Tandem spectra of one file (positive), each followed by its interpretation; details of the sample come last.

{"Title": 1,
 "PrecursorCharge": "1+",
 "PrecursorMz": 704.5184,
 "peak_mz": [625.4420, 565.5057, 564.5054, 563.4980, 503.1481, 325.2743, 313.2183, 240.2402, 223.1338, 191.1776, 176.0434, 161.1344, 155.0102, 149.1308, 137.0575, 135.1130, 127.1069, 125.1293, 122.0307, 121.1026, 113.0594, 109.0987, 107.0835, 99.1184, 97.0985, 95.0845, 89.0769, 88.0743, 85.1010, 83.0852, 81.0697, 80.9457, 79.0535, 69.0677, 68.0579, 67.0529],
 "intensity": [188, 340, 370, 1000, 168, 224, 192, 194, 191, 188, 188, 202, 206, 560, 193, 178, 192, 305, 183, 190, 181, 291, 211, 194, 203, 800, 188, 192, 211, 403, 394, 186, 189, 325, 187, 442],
 "ion": ["C35H64NO6P+•", "", "C32H71NO4P+", "C36H67O4+", "", "C23H35N+•", "", "", "C16H17N+•", "C14H23+", "", "", "", "C11H17+", "", "", "", "", "", "", "C6H9O2+", "", "", "", "", "C7H11+", "", "C4H10NO+", "C6H13+", "C6H11+", "C6H9+", "", "C6H7+", "", "", "C5H7+"]}
Assignment: PE 33:1, C38H74NO8P, [M+H]+; phosphatidylethanolamine by its class-specific fragments. Retention 31.4 min.

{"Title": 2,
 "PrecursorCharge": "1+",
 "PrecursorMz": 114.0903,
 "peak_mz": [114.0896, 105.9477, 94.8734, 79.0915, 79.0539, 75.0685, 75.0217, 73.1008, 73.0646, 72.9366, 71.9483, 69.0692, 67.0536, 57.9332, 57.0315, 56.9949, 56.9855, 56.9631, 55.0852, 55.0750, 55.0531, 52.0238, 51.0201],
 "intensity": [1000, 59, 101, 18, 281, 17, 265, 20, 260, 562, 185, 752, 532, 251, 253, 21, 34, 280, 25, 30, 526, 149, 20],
 "ion": ["C6H12NO+ (precursor)", "", "", "", "C6H7+", "", "", "", "C4H9O+", "", "", "C5H9+", "C5H7+", "", "", "", "", "", "", "", "C4H7+", "", ""]}
Assignment: The ion is C6H12NO+. Retention 25.0 min.

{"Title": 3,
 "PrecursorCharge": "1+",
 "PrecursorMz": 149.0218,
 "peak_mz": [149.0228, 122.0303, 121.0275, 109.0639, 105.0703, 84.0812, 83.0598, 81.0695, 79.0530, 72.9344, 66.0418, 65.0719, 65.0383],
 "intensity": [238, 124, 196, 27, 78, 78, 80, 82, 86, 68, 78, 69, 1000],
 "ion": ["C8H5O3+ (precursor)", "", "C7H5O2+", "", "", "", "", "", "", "", "", "", "C5H5+"]}
Assignment: The ion is C8H5O3+. Retention 27.0 min.

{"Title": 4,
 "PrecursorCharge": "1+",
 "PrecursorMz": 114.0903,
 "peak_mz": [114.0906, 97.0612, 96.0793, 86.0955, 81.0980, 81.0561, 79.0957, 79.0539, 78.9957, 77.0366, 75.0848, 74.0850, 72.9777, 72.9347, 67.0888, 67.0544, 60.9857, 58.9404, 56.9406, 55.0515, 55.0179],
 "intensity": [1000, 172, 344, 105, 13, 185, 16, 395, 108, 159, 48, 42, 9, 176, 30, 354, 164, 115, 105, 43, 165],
 "ion": ["C6H12NO+ (precursor)", "", "C6H10N+", "C5H12N+", "", "", "", "C6H7+", "", "", "", "", "", "", "", "C5H7+", "", "", "", "", "C3H3O+"]}
Assignment: The ion is C6H12NO+. Retention 19.6 min.

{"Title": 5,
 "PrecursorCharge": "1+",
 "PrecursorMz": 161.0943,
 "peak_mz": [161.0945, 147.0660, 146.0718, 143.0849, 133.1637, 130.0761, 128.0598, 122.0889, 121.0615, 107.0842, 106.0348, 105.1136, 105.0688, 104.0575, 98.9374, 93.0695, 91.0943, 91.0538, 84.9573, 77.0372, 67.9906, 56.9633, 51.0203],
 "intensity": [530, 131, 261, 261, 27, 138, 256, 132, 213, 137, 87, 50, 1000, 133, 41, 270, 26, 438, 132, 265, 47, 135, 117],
 "ion": ["C11H13O+ (precursor)", "", "C10H10O+•", "C11H11+", "", "C10H10+•", "", "", "", "C8H11+", "", "", "C8H9+", "", "", "C7H9+", "", "C7H7+", "", "C6H5+", "", "", ""]}
Assignment: The ion is C11H13O+. Retention 27.3 min.

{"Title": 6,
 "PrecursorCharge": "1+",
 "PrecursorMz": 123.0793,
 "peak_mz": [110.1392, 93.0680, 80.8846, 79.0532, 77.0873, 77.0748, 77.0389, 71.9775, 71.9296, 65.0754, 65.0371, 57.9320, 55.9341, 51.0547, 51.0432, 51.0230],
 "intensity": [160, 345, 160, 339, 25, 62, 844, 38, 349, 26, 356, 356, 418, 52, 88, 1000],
 "ion": ["", "", "", "C6H7+", "", "", "C6H5+", "", "", "", "C5H5+", "", "", "", "", "C4H3+"]}
Assignment: Ion C8H11O+, likely [M+H]+ of C8H10O; structure open. Retention 30.8 min.
Structure candidates for C8H10O [M+H]+, most likely first: 2-Phenylethanol, OCCc1ccccc1, p=0.44; 2-Ethylphenol, CCc1ccccc1O, p=0.04; 2-ethyl-6-methyl-3,4-didehydro-2H-pyran, CCC1C#CC=C(C)O1, p=0.04; other, p=0.48

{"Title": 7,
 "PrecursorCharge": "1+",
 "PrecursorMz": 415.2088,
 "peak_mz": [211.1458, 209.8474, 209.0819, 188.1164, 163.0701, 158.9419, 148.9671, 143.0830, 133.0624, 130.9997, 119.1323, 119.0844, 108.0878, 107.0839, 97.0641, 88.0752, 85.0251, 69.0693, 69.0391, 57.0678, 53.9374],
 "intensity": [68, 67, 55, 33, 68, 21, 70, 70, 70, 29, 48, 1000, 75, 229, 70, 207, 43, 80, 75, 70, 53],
 "ion": ["C16H19+", "", "", "", "", "", "", "", "", "", "", "C9H11+", "", "C8H11+", "C6H9O+", "", "", "C5H9+", "", "", ""]}
Assignment: The ion is C24H31O6+. Retention 28.5 min.

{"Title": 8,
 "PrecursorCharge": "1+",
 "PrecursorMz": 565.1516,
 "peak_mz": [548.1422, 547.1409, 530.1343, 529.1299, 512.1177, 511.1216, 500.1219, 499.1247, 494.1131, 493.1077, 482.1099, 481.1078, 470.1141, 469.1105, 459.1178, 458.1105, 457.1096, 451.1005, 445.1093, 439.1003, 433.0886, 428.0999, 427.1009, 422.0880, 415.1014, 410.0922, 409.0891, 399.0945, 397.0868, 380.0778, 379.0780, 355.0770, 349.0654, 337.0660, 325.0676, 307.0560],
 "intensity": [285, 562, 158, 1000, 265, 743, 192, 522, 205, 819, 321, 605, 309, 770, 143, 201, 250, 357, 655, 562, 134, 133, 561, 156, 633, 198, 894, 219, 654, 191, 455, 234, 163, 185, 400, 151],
 "ion": ["", "C26H27O13+", "", "C26H25O12+", "", "C26H23O11+", "", "", "", "C26H21O10+", "", "C25H21O10+", "", "C24H21O10+", "", "", "C23H21O10+", "C24H19O9+", "C22H21O10+", "C23H19O9+", "C24H17O8+", "", "C22H19O9+", "", "C21H19O9+", "", "", "", "C21H17O8+", "", "", "C19H15O7+", "", "C19H13O6+", "C18H13O6+", "C18H11O5+"]}
Assignment: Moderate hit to Isoschaftoside, O=c1cc(-c2ccc(O)cc2)oc2c(C3OC(CO)C(O)C(O)C3O)c(O)c(C3OCC(O)C(O)C3O)c(O)c12; C26H28O14 as [M+H]+. The formula is firmer than the structure. The spectrum does not separate it from Schaftoside (O=c1cc(-c2ccc(O)cc2)oc2c(C3OCC(O)C(O)C3O)c(O)c(C3OC(CO)C(O)C(O)C3O)c(O)c12). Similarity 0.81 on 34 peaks. Retention 21.0 min.

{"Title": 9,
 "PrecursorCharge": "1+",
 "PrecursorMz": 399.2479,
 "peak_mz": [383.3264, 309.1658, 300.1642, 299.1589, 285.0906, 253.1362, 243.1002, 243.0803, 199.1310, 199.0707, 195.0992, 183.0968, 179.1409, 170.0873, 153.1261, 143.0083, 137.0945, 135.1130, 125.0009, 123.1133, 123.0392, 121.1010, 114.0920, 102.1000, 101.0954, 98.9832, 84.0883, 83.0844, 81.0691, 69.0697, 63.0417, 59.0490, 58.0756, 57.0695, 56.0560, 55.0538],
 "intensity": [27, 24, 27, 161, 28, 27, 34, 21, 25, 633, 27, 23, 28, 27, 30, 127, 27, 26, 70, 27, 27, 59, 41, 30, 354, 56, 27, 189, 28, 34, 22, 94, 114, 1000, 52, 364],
 "ion": ["", "", "", "C12H28O6P+", "", "", "", "", "", "C6H16O5P+", "", "", "", "", "", "C2H8O5P+", "", "", "", "", "", "", "", "", "C6H13O+", "H4O4P+", "", "C6H11+", "", "", "", "C3H7O+", "", "C4H9+", "", "C4H7+"]}
Assignment: [M+H]+ of C18H39O7P. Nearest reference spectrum Tri(butoxyethyl)phosphate, CCCCOCCOP(=O)(OCCOCCCC)OCCOCCCC; the fit is partial, so an isomer is as likely. Belongs to Organic phosphoric acids and derivatives. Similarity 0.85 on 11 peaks. Retention 30.9 min.

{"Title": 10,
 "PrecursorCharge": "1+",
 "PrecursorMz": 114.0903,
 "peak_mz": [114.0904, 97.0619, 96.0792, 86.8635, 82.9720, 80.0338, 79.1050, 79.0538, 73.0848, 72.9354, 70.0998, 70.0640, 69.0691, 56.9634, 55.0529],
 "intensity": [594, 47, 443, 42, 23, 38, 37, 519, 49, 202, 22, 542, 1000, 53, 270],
 "ion": ["C6H12NO+ (precursor)", "", "C6H10N+", "", "", "", "", "C6H7+", "", "", "", "C4H8N+", "C5H9+", "", "C4H7+"]}
Assignment: The ion is C6H12NO+. Retention 27.7 min.

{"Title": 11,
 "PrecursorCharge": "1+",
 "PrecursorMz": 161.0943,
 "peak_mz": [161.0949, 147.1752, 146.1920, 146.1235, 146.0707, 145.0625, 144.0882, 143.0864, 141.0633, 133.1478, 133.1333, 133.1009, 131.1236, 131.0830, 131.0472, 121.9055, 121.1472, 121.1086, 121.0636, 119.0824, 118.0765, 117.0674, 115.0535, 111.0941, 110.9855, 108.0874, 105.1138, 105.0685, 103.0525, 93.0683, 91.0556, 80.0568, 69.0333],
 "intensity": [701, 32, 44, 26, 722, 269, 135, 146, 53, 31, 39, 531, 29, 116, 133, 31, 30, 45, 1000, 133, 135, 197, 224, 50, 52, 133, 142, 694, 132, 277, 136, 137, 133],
 "ion": ["C11H13O+ (precursor)", "", "", "", "C10H10O+•", "", "", "", "", "", "", "C10H13+", "", "", "C9H7O+", "", "", "", "C8H9O+", "", "C9H10+•", "", "C9H7+", "", "", "", "", "C8H9+", "C8H7+", "C7H9+", "", "", "C4H5O+"]}
Assignment: The ion is C11H13O+. Retention 27.1 min.
Structure candidates, most likely first: 2,8-dimethyl-3,4-dihydro-2H-chromen-4-ol, Cc1cccc2c1OC(C)CC2O as [M+H-H2O]+, p=0.04; 2,6-dimethyl-2H-chromene, Cc1ccc2c(c1)C=CC(C)O2 as [M+H]+, p=0.03; 2,7-dimethyl-2H-chromene, Cc1ccc2c(c1)OC(C)C=C2 as [M+H]+, p=0.03; Cc1ccc2c(c1)C(O)C(C)CO2 as [M+H-H2O]+ (in silico), p=0.03; other, p=0.87

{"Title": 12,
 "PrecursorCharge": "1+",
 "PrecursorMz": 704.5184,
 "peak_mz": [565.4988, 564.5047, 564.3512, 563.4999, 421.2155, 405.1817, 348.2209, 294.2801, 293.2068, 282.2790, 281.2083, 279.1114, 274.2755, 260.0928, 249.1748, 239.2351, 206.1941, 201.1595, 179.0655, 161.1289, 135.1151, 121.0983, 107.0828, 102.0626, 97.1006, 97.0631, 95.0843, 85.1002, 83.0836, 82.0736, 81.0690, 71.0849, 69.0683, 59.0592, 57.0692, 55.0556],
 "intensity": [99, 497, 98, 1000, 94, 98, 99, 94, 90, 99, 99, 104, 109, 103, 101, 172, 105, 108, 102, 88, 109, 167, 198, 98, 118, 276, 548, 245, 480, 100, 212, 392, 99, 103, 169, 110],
 "ion": ["", "", "", "C36H67O4+", "", "", "", "", "C18H29O3+", "", "C17H29O3+", "C15H20O3P+", "", "", "", "C16H31O+", "", "", "", "", "C10H15+", "", "", "", "C7H13+", "C6H9O+", "C7H11+", "C6H13+", "", "", "C6H9+", "C5H11+", "C5H9+", "", "C4H9+", ""]}
Assignment: Fragments are those of a phosphatidylethanolamine. Mass fits PE 33:1, C38H74NO8P, as [M+H]+. Retention 31.2 min.

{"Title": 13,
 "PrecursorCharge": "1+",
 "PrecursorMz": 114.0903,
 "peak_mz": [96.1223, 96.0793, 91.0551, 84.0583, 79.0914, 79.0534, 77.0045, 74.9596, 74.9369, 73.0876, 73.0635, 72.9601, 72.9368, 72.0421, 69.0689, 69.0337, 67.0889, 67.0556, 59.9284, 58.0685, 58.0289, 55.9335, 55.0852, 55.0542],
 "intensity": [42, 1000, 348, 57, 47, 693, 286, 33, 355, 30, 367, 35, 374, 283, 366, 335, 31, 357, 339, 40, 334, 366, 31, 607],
 "ion": ["", "C6H10N+", "", "", "", "C6H7+", "", "", "", "", "C4H9O+", "", "", "", "C5H9+", "C4H5O+", "", "", "", "", "C2H4NO+", "", "", "C4H7+"]}
Assignment: The ion is C6H12NO+. Retention 22.7 min.

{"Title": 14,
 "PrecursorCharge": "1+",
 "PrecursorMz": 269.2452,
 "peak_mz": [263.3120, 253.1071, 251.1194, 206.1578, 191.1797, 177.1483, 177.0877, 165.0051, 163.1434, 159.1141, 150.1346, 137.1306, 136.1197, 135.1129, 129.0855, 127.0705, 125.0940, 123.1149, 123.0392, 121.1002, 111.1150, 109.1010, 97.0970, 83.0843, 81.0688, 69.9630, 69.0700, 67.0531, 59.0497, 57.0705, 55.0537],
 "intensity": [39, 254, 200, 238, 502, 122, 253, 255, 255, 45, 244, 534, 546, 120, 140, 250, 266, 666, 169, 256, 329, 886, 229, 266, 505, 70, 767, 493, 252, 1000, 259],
 "ion": ["", "", "", "", "", "", "", "", "", "", "", "C10H17+", "", "", "", "", "C8H13O+", "C9H15+", "", "C9H13+", "C8H15+", "C8H13+", "", "C6H11+", "C6H9+", "", "C5H9+", "C5H7+", "C3H7O+", "C4H9+", "C4H7+"]}
Assignment: Ion C17H33O2+, likely [M+H]+ of C17H32O2; structure open. Retention 31.2 min.

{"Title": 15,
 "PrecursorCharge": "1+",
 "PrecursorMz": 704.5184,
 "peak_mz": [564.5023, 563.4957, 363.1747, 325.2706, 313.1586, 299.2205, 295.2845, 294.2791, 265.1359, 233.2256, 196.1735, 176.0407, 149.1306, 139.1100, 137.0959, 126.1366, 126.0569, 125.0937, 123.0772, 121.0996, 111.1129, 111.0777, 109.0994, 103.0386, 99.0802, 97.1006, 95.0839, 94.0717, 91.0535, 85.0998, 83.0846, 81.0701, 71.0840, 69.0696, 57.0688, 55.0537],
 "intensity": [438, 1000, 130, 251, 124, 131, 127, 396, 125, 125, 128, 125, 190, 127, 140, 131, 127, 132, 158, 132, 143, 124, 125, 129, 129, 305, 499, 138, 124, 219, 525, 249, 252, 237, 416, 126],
 "ion": ["", "C36H67O4+", "", "C20H37O3+", "", "C17H31O4+", "", "", "", "C17H29+", "", "", "C11H17+", "C9H15O+", "C9H13O+", "", "", "", "", "C9H13+", "", "", "C8H13+", "C4H7O3+", "C6H11O+", "C7H13+", "C7H11+", "", "C7H7+", "C6H13+", "C6H11+", "C6H9+", "C5H11+", "C5H9+", "C4H9+", "C4H7+"]}
Assignment: [M+H]+ of PE 33:1, C38H74NO8P (rule-based lipid annotation). Only the total of carbons and double bonds is known. Retention 31.8 min.

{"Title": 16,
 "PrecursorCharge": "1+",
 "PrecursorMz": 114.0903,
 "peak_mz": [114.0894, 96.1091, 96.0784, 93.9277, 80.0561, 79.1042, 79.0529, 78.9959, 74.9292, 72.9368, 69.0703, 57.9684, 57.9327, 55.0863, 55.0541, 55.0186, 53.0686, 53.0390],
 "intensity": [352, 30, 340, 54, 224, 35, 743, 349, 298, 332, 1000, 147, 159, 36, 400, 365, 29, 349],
 "ion": ["C6H12NO+ (precursor)", "", "", "", "", "", "C6H7+", "", "", "", "C5H9+", "", "", "", "C4H7+", "", "", "C4H5+"]}
Assignment: The ion is C6H12NO+. Retention 23.8 min.

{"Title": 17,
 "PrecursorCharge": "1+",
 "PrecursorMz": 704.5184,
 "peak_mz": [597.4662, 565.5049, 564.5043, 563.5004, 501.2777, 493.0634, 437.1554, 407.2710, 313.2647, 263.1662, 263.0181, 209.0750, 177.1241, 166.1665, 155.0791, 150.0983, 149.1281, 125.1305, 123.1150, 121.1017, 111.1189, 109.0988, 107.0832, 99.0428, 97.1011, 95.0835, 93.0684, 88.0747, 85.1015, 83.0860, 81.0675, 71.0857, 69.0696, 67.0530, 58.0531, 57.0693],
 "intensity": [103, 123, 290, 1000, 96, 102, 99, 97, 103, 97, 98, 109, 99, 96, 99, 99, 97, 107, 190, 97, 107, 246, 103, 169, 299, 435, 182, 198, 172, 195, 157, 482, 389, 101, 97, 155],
 "ion": ["", "", "", "C36H67O4+", "", "", "", "", "", "", "", "", "", "", "", "", "", "C9H17+", "C9H15+", "", "", "", "", "C5H7O2+", "C7H13+", "", "C7H9+", "C4H10NO+", "C6H13+", "", "", "C5H11+", "C5H9+", "C5H7+", "", "C4H9+"]}
Assignment: phosphatidylethanolamine; PE 33:1; C38H74NO8P; [M+H]+. Only the total of carbons and double bonds is known. Retention 30.7 min.

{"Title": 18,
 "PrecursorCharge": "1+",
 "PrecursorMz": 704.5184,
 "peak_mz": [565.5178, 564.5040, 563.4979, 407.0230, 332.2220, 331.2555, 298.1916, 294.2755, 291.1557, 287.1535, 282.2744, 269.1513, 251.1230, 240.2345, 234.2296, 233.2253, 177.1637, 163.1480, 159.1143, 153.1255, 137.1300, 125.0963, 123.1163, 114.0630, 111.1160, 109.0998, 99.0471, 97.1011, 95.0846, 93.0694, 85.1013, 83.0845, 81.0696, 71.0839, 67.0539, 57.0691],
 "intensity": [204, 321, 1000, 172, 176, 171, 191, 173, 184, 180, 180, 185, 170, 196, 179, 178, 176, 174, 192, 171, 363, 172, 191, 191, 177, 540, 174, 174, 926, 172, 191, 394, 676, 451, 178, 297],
 "ion": ["C36H69O4+", "", "C36H67O4+", "", "", "", "", "C19H36NO+", "C17H23O4+", "", "", "C18H21O2+", "", "", "", "C17H29+", "", "", "", "C10H17O+", "", "", "C9H15+", "", "C8H15+", "C8H13+", "", "C7H13+", "C7H11+", "C7H9+", "C6H13+", "C6H11+", "C6H9+", "C5H11+", "C5H7+", "C4H9+"]}
Assignment: Lipid: PE 33:1 (C38H74NO8P, [M+H]+). Sum composition; the individual chains are not resolved. Retention 31.3 min.

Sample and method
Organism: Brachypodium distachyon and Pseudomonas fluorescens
MS platform: 6520 Quadrupole Time-of-Flight LC/MS
Sample: material: plant growth solution; strain: Bd21 and SBW25
Project: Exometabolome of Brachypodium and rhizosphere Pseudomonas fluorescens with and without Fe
